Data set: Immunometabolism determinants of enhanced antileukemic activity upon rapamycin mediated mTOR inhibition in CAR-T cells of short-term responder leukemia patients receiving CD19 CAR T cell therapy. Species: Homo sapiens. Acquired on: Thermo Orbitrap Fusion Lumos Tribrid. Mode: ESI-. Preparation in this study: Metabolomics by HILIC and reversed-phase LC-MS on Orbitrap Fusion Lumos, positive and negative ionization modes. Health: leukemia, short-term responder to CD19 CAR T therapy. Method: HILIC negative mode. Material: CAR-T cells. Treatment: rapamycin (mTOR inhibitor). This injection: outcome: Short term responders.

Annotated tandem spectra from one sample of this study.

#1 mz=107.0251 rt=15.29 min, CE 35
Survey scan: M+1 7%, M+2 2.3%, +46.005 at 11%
40.006:5 40.019:11[C2H2N- loss of C3HNO] 41.014:100 42.011:10 42.018:13 64.006:44[C3N2-•] 64.019:8[C4H2N- loss of HNCO] 65.014:74[C3HN2- loss of C2H2O] 65.998:43[C3NO- loss of C2H3N] 66.009:15 107.025:11[C5H3N2O- (precursor)]
Identity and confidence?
The ion is C5H3N2O-. (p = 1.00)

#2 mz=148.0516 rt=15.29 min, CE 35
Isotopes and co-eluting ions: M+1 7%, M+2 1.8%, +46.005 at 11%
40.019:64[C2H2N- loss of C5H4N2O] 41.014:16 41.998:63[CNO- loss of C6H6N2] 42.046:4 50.003:20[C3N- loss of C4H6N2O] 52.019:10[C3H2N- loss of C4H4N2O] 57.894:6 59.014:30 64.006:7 64.019:10[C4H2N- loss of C3H4N2O] 65.014:100[C3HN2- loss of C4H5NO] 65.998:38[C3NO- loss of C4H6N2] 67.030:36[C3H3N2- loss of C4H3NO] 68.014:12[C3H2NO- loss of C4H4N2] 69.955:5 77.014:8[C4HN2- loss of C3H5NO] 79.030:20[C4H3N2- loss of C3H3NO] 80.997:5 81.046:10[C4H5N2- loss of C3HNO] 89.014:8 91.030:19[C5H3N2- loss of C2H3NO] 92.099:5 94.030:8[C5H4NO- loss of C2H2N2] 105.046:18[C6H5N2- loss of HNCO] 106.041:25[C5H4N3- loss of C2H2O] 107.025:9[C5H3N2O- loss of C2H3N] 121.040:27[C6H5N2O- loss of HCN] 121.044:5 124.101:5 148.051:26[C7H6N3O- (precursor)]
Identity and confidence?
Ion C7H6N3O-, likely [M-H]- of C7H7N3O; structure open. (p = 0.99).
Candidates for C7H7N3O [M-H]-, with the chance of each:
  4-amino-6-methyl-2-oxo-1H-pyridine-3-carbonitrile, Cc1cc(N)c(C#N)c(=O)[nH]1, p=0.10
  none of these, p=0.90

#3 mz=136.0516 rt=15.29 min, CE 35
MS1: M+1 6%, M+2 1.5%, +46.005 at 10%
40.019:49[C2H2N- loss of C4H4N2O] 41.014:34 41.998:85[CNO- loss of C5H6N2] 42.995:3 50.003:20[C3N- loss of C3H6N2O] 52.019:8[C3H2N- loss of C3H4N2O] 57.993:6 58.030:14[C2H4NO- loss of C4H2N2] 59.014:31 64.019:8[C4H2N- loss of C2H4N2O] 65.014:41[C3HN2- loss of C3H5NO] 65.998:15[C3NO- loss of C3H6N2] 66.010:9 67.030:100[C3H3N2- loss of C3H3NO] 68.014:8[C3H2NO- loss of C3H4N2] 69.901:4 77.014:6[C4HN2- loss of C2H5NO] 79.030:22[C4H3N2- loss of C2H3NO] 81.045:9[C4H5N2- loss of C2HNO] 82.030:17[C4H4NO- loss of C2H2N2] 92.025:7[C4H2N3- loss of C2H4O] 94.029:7[C5H4NO- loss of CH2N2] 94.041:12[C4H4N3- loss of C2H2O] 95.025:21[C4H3N2O- loss of C2H3N] 96.033:26[C4H4N2O-•] 106.041:13[C5H4N3- loss of CH2O] 109.040:85[C5H5N2O- loss of HCN] 118.041:8[C6H4N3- loss of H2O] 136.051:13[C6H6N3O- (precursor)]
Which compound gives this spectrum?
Ion C6H6N3O-, likely [M-H]- of C6H7N3O; structure open. (p = 0.99)

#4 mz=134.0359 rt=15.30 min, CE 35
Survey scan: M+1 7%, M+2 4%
40.019:58[C2H2N- loss of C4H2N2O] 41.014:20 41.998:45[CNO- loss of C5H4N2] 49.946:3 50.003:17[C3N- loss of C3H4N2O] 52.019:4 59.014:37 64.006:39[C3N2-•] 64.019:7[C4H2N- loss of C2H2N2O] 65.014:100[C3HN2- loss of C3H3NO] 65.998:46[C3NO- loss of C3H4N2] 66.035:6[C4H4N- loss of C2N2O] 68.014:7[C3H2NO- loss of C3H2N2] 74.025:4 79.030:7[C4H3N2- loss of C2HNO] 81.046:8 90.010:6[C4N3- loss of C2H4O] 91.030:25[C5H3N2- loss of HNCO] 92.014:14 92.025:10[C4H2N3- loss of C2H2O] 106.041:10[C5H4N3- loss of CO] 107.025:62[C5H3N2O- loss of HCN] 134.036:34[C6H4N3O- (precursor)]
What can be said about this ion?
Ion C6H4N3O-, likely [M-H]- of C6H5N3O; structure open. (p = 1.00)

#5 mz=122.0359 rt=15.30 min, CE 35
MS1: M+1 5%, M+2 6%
40.019:10[C2H2N- loss of C3H2N2O] 41.014:100 41.998:40[CNO- loss of C4H4N2] 65.014:8[C3HN2- loss of C2H3NO] 81.046:6 82.030:16[C4H4NO- loss of CN2] 82.041:25 83.025:3
What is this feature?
Tentative composition C5H4N3O-. (p = 0.82)

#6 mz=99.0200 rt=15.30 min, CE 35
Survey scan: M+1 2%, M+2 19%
40.019:4[C2H2N- loss of CHNO2] 41.003:6[C2HO- loss of CH2N2O] 41.014:46 41.998:100[CNO- loss of C2H3NO] 59.014:5[C2H3O2- loss of CN2] 80.963:9 99.020:18[C3H3N2O2- (precursor)]
Best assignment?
Ion C3H3N2O2-, likely [M-H]- of C3H4N2O2; structure open. (p = 0.97).
Candidates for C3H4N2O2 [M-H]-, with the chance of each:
  Hydantoin, O=C1CNC(=O)N1, p=0.15
  2-amino-1,3-oxazol-4-one, NC1=NC(=O)CO1, p=0.09
  N#CNC(=O)CO (in silico), p=0.07
  none of these, p=0.69

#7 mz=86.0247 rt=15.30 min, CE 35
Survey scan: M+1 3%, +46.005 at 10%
40.019:36[C2H2N- loss of CH2O2] 41.003:9[C2HO- loss of CH3NO] 41.998:82[CNO- loss of C2H4O] 43.019:16[C2H3O- loss of HNCO] 44.014:100[CH2NO- loss of C2H2O] 44.998:10[CHO2- loss of C2H3N] 59.014:13[C2H3O2- loss of HCN] 68.014:4[C3H2NO- loss of H2O] 86.024:19[C3H4NO2- (precursor)]
Annotation?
The ion is C3H4NO2-. (p = 0.99)

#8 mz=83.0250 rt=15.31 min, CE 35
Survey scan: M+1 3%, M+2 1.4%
40.006:15 40.019:100[C2H2N- loss of HNCO] 41.014:59 41.998:70[CNO- loss of C2H3N] 65.014:21[C3HN2- loss of H2O] 65.998:12[C3NO- loss of NH3] 68.001:8 83.025:42[C3H3N2O- (precursor)]
Best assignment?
The ion is C3H3N2O-. (p = 1.00)

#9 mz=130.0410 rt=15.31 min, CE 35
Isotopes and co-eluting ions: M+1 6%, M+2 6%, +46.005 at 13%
41.014:15 41.998:17 45.993:4 50.003:3 58.030:20 59.014:18 64.006:37[C3N2-•] 65.014:100[C3HN2- loss of C4H3N] 72.103:3 72.875:3 80.874:3 88.006:12 88.019:8 88.040:7 89.014:30 103.030:21 130.041:61[C7H4N3- (precursor)]
What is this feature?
Ion C7H4N3-, likely [M-H]- of C7H5N3; structure open. (p = 0.94).
Candidates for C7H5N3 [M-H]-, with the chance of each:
  (4-iminocyclohexa-2,5-dien-1-ylidene)cyanamide, N#CN=C1C=CC(=N)C=C1, p=0.18
  2-methylprop-1-ene-1,1,3-tricarbonitrile, CC(CC#N)=C(C#N)C#N, p=0.13
  Cc1[nH]c(C#N)cc1C#N (in silico), p=0.04
  none of these, p=0.65

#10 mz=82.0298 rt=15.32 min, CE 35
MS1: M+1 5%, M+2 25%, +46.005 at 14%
40.019:100[C2H2N- loss of C2H2O] 41.003:11[C2HO- loss of C2H3N] 41.014:31 64.019:5[C4H2N- loss of H2O] 65.998:6[C3NO- loss of CH4] 66.010:5 67.006:4 82.030:58[C4H4NO- (precursor)]
What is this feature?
Ion C4H4NO-, likely [M-H]- of C4H5NO; structure open. Class: Organooxygen compounds. (p = 0.99).
Candidates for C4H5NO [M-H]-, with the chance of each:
  3-oxobutanenitrile, CC(=O)CC#N, p=0.26
  none of these, p=0.74

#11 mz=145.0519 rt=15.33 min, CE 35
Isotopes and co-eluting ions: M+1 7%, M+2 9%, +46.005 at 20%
40.019:18[C2H2N- loss of C5H3N3] 41.014:8 41.998:9 50.003:17[C3N- loss of C4H5N3] 52.019:5[C3H2N- loss of C4H3N3] 59.014:28 64.019:34[C4H2N- loss of C3H3N3] 65.014:42[C3HN2- loss of C4H4N2] 66.010:7 77.014:21[C4HN2- loss of C3H4N2] 87.008:5 91.030:20[C5H3N2- loss of C2H2N2] 105.033:12[C5H3N3-•] 118.041:100[C6H4N3- loss of HCN] 145.052:18[C7H5N4- (precursor)]
Identity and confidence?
Ion C7H5N4-, likely [M-H]- of C7H6N4; structure open. (p = 0.99).
Candidates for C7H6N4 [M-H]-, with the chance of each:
  2-[2-(cyanomethyl)-1H-imidazol-5-yl]acetonitrile, N#CCc1cnc(CC#N)[nH]1, p=0.19
  N#CCc1nc[nH]c1CC#N (in silico), p=0.04
  Cc1nc(CC#N)c(C#N)[nH]1 (in silico), p=0.03
  none of these, p=0.74

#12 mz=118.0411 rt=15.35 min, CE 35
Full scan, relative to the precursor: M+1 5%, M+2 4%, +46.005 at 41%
40.019:25[C2H2N- loss of C4H2N2] 41.014:11 50.003:53[C3N- loss of C3H4N2] 52.019:18[C3H2N- loss of C3H2N2] 59.014:89 59.960:9 64.007:19[C3N2-•] 64.019:67[C4H2N- loss of C2H2N2] 65.014:62[C3HN2- loss of C3H3N] 77.014:12[C4HN2- loss of C2H3N] 91.030:100[C5H3N2- loss of HCN] 118.041:21[C6H4N3- (precursor)]
Identity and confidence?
The ion is C6H4N3-. (p = 1.00) Co-elutes with 11, which gives this ion as a fragment: possibly formed in the source.
